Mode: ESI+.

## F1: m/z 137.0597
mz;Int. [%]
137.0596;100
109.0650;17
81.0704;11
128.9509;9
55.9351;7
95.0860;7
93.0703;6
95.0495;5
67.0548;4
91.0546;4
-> Fragment formulas: 109.0650 C7H9O+, 95.0495 C6H7O+, 93.0703 C7H9+, 91.0546 C7H7+, 81.0704 C6H9+, 67.0548 C5H7+. The ion is C8H9O2+. Confidence 1.00. Retention 3.3 min.

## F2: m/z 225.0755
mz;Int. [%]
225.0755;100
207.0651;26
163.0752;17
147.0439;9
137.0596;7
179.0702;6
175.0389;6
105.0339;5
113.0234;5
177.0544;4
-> Fragments: 207.0651 C11H11O4+, 163.0752 C10H11O2+. Likely formula C11H12O5 ([M+H]+, ion C11H13O5+). Confidence 0.96. Retention 3.4 min.
Structure candidates for C11H12O5 [M+H]+, most likely first: Multiforisin A, CC=Cc1oc(=O)c(CO)c(OC)c1C=O 0.27; Erinaceolactone F, COc1cc2c(c(O)c1CCO)COC2=O 0.13; not listed 0.60

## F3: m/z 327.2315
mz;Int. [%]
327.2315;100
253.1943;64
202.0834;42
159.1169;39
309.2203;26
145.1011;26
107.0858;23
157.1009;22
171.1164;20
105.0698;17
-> The ion is C22H31O2+. Confidence 1.00. Retention 3.3 min.

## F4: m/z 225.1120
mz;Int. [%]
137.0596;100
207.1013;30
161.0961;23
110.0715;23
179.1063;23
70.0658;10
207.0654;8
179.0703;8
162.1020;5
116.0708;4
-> Likely formula C12H16O4 ([M+H]+, ion C12H17O4+). Confidence 0.98. Retention 3.3 min.

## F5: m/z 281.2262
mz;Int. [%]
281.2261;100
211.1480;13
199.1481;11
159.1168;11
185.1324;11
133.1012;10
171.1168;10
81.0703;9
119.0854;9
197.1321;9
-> The ion is C21H29+. Confidence 1.00. Retention 3.3 min.

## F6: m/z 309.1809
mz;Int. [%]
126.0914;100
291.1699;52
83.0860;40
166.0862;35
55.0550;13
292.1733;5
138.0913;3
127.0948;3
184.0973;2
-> Ion C16H25N2O4+; neutral C16H24N2O4, RDBE 6; structure open. Retention 3.3 min.

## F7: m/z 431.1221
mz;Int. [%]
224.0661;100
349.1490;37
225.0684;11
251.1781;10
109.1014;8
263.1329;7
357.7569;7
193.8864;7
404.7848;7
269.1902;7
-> Unknown. Retention 3.3 min.

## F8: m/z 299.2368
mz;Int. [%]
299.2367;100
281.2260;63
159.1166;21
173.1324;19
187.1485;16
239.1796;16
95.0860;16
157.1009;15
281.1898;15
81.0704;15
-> The ion is C21H31O+. Class: Steroids and steroid derivatives. Confidence 1.00. Retention 3.3 min.
Structure candidates, most likely first: 5beta-pregnan-3,20-dione, CC(=O)C1CCC2C3CCC4CC(=O)CCC4(C)C3CCC12C as [M+H-H2O]+ 0.25; CC1=CCC2=C3CCC4CC(=O)CCC4(C)C3CCC2(C)C1 as [M+H]+ 0.04; C=C=C1CCC2C3CC=C4CC(O)CCC4(C)C3CCC12C as [M+H]+ 0.04; not listed 0.67

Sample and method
Source: Rattus norvegicus
Acquired on: Q Exactive
This injection: extract: methanol-water methanol-water (1:1); strain: Sprague Dawley; sleep: sleep deprivation; material: feces; method: C18 reverse phase, positive mode, Q Exactive; time: time point 3; latitude and longitude as deposited: 42.06 N, 87.67 W; treatment: control diet
Dataset: ONR Primary - Stool and Plasma
Repository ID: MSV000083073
